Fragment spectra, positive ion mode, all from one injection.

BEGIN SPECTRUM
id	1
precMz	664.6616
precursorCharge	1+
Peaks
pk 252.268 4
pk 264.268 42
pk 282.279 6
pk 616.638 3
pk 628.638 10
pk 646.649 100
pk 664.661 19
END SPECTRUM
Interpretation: Level 3: Cer 18:1;O2/25:0 | C43H85NO3 | [M+H]+. Double-bond positions are not determined. Elutes at 542 s.
Assigned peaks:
- 264.268 C18H34N+
- 282.279 C18H36NO+
- 628.638 C43H82NO+
- 646.649 C43H84NO2+
- 664.661 precursor

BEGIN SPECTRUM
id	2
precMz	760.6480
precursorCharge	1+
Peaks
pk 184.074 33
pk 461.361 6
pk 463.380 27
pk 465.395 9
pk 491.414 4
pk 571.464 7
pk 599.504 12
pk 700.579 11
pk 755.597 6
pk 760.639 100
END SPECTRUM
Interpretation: Level 3: TG 44:4 | C47H82O6 | [M+NH4]+. Elutes at 545 s.
Assigned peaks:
- 461.361 C29H49O4+
- 463.380 C29H51O4+
- 465.395 C29H53O4+
- 599.504 C39H67O4+
- 760.639 precursor

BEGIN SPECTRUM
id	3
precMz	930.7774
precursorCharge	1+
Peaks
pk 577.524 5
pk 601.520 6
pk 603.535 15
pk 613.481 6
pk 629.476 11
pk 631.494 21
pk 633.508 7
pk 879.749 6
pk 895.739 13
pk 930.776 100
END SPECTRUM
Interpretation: The ion is C57H104NO8+. Elutes at 546 s.
Assigned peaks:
- 577.524 C40H67NO+•
- 601.520 C39H69O4+
- 603.535 C39H71O4+
- 613.481 C39H65O5+
- 629.476 C39H65O6+
- 631.494 C39H67O6+
- 633.508 C39H69O6+
- 895.739 C57H99O7+
- 930.776 precursor

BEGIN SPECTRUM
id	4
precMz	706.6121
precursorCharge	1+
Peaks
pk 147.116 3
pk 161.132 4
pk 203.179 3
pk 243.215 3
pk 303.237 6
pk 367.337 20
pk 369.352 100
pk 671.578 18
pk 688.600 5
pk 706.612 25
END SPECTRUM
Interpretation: Lipid CE 20:4;O (C47H76O3, [M+NH4]+); chains and positions are not fixed. Elutes at 555 s.
Assigned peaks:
- 367.337 C27H43+
- 369.352 C27H45+
- 671.578 C47H75O2+
- 688.600 C47H78NO2+
- 706.612 precursor

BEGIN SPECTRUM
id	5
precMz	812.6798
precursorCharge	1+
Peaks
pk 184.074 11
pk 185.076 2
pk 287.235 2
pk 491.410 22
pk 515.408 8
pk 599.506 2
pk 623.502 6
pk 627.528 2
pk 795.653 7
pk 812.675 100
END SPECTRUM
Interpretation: triacylglycerol; TG 48:6; C51H86O6; [M+NH4]+. Elutes at 558 s.
Assigned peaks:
- 287.235 C20H31O+
- 491.410 C31H55O4+
- 515.408 C33H55O4+
- 599.506 C39H67O4+
- 623.502 C41H67O4+
- 795.653 C51H87O6+
- 812.675 precursor

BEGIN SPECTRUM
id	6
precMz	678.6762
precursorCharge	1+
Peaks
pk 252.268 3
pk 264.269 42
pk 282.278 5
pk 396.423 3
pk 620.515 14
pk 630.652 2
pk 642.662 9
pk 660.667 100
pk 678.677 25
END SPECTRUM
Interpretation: Cer 18:1;O2/26:0, C44H87NO3, [M+H]+; ceramide by its class-specific fragments. Elutes at 559 s.
Assigned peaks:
- 264.269 C18H34N+
- 660.667 C44H86NO2+
- 678.677 precursor

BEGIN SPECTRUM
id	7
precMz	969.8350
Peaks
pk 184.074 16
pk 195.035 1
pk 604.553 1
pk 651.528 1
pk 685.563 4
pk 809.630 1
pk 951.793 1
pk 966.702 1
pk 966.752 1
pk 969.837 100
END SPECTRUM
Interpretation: No annotation. Elutes at 564 s.

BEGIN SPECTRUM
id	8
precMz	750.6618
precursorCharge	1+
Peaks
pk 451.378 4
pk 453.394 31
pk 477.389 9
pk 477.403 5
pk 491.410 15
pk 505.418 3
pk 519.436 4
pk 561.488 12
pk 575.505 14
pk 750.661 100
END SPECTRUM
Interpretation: triacylglycerol; TG 43:2; C46H84O6; [M+NH4]+. Only the total of carbons and double bonds is known. Elutes at 565 s.
Assigned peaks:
- 451.378 C28H51O4+
- 453.394 C28H53O4+
- 491.410 C31H55O4+
- 561.488 C36H65O4+
- 575.505 C37H67O4+
- 750.661 precursor

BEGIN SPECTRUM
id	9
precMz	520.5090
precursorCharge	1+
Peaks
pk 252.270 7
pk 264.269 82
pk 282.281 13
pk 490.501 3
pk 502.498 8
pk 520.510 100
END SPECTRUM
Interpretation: Fragments are those of a ceramide. Mass fits Cer 18:1;O2/16:0, C34H67NO3, as [M+H-H2O]+. Elutes at 570 s.
Assigned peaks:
- 252.270 C17H34N+
- 264.269 C18H34N+
- 282.281 C18H36NO+
- 502.498 C34H64NO+
- 520.510 precursor

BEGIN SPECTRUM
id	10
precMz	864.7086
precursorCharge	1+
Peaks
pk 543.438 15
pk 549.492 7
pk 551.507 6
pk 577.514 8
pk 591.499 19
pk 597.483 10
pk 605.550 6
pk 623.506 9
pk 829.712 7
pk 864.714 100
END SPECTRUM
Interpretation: The ion is C55H94NO6+. Elutes at 575 s.
Assigned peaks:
- 543.438 C35H59O4+
- 549.492 C38H63NO+•
- 591.499 C37H67O5+
- 605.550 C39H73O4+
- 623.506 C41H67O4+
- 864.714 precursor

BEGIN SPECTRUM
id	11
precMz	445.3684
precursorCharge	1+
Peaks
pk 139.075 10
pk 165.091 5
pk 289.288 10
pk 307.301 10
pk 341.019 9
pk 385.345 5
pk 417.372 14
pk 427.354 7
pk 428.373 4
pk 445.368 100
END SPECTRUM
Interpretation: The ion is C29H49O3+. Elutes at 577 s.
Assigned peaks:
- 139.075 C8H11O2+
- 165.091 C10H13O2+
- 289.288 C21H37+
- 307.301 C21H39O+
- 385.345 C27H45O+
- 417.372 C28H49O2+
- 445.368 precursor

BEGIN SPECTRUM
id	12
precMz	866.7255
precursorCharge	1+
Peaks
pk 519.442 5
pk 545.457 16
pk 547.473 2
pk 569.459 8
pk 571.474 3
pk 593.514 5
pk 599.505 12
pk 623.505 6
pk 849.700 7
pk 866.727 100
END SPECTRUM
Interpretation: [M+NH4]+ of TG 52:7, C55H92O6 (rule-based lipid annotation). Sum composition; the individual chains are not resolved. Elutes at 583 s.
Assigned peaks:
- 519.442 C33H59O4+
- 545.457 C35H61O4+
- 547.473 C35H63O4+
- 569.459 C37H61O4+
- 571.474 C37H63O4+
- 593.514 C37H69O5+
- 599.505 C39H67O4+
- 623.505 C41H67O4+
- 849.700 C55H93O6+
- 866.727 precursor

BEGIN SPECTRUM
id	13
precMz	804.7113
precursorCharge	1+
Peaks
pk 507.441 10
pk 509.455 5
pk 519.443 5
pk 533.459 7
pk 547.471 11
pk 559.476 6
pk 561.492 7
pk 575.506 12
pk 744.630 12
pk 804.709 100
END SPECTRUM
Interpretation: The ion is C50H94NO6+. Elutes at 589 s.
Assigned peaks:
- 507.441 C32H59O4+
- 509.455 C32H61O4+
- 519.443 C33H59O4+
- 533.459 C34H61O4+
- 547.471 C35H63O4+
- 561.492 C36H65O4+
- 575.506 C37H67O4+
- 744.630 C47H84O6+•
- 804.709 precursor

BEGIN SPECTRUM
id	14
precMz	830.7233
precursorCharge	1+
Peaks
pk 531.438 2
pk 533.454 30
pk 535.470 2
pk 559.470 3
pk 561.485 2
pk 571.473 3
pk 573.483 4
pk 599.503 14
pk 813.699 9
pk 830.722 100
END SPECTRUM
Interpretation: Lipid: TG 49:4 (C52H92O6, [M+NH4]+). Elutes at 590 s.
Assigned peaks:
- 531.438 C34H59O4+
- 533.454 C34H61O4+
- 535.470 C34H63O4+
- 559.470 C36H63O4+
- 561.485 C36H65O4+
- 571.473 C37H63O4+
- 599.503 C39H67O4+
- 813.699 C52H93O6+
- 830.722 precursor

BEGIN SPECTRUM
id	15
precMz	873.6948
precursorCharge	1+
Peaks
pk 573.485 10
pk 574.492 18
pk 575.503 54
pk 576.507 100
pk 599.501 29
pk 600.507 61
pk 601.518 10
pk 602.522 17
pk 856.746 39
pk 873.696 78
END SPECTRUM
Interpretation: Tentative composition C55H94NaO6+. Elutes at 590 s.

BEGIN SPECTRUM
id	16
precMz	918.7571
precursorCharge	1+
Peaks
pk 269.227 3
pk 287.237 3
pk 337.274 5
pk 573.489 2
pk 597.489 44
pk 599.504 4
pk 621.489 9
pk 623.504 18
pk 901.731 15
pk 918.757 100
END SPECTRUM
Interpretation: Level 3: TG 56:9 | C59H96O6 | [M+NH4]+. Elutes at 593 s.
Assigned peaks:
- 269.227 C20H29+
- 287.237 C20H31O+
- 337.274 C21H37O3+
- 573.489 C37H65O4+
- 597.489 C39H65O4+
- 599.504 C39H67O4+
- 621.489 C41H65O4+
- 623.504 C41H67O4+
- 901.731 C59H97O6+
- 918.757 precursor

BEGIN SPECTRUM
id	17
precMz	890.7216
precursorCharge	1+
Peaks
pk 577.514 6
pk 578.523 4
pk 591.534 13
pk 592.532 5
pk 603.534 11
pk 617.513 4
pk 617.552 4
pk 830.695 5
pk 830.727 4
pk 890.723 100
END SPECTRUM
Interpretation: The ion is C55H97NNaO6+. This ion alone may not settle the call. Elutes at 595 s.
Assigned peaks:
- 577.514 C35H70NaO4+
- 592.532 C37H70NO4+
- 890.723 precursor

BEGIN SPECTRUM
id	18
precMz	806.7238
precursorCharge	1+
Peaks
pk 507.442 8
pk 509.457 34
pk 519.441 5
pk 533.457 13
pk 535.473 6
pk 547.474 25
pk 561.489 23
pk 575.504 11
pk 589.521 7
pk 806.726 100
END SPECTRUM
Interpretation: [M+NH4]+ of TG 47:2, C50H92O6 (rule-based lipid annotation). Elutes at 599 s.
Assigned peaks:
- 507.442 C32H59O4+
- 509.457 C32H61O4+
- 519.441 C33H59O4+
- 533.457 C34H61O4+
- 535.473 C34H63O4+
- 547.474 C35H63O4+
- 561.489 C36H65O4+
- 575.504 C37H67O4+
- 589.521 C38H69O4+
- 806.726 precursor

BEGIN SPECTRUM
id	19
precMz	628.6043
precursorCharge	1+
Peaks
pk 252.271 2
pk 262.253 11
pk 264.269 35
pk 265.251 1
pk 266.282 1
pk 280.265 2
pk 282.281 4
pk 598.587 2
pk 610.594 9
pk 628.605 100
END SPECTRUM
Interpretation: Fragments are those of a ceramide. Mass fits Cer 42:3;O2, C42H79NO3, as [M+H-H2O]+. Elutes at 607 s.
Assigned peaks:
- 262.253 C18H32N+
- 264.269 C18H34N+
- 280.265 C18H34NO+
- 282.281 C18H36NO+
- 610.594 C42H76NO+
- 628.605 precursor

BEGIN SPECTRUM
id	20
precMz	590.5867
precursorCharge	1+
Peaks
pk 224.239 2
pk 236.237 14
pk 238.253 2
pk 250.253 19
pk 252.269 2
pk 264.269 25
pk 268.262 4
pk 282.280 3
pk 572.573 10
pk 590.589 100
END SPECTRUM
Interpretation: ceramide; Cer 39:1;O2; C39H77NO3; [M+H-H2O]+. Elutes at 612 s.
Assigned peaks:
- 224.239 C15H30N+
- 236.237 C16H30N+
- 238.253 C16H32N+
- 250.253 C17H32N+
- 252.269 C17H34N+
- 264.269 C18H34N+
- 282.280 C18H36NO+
- 590.589 precursor

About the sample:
Organism listed for the study: Homo sapiens/Rattus norvegicus
Method: QTOF positive mode
Data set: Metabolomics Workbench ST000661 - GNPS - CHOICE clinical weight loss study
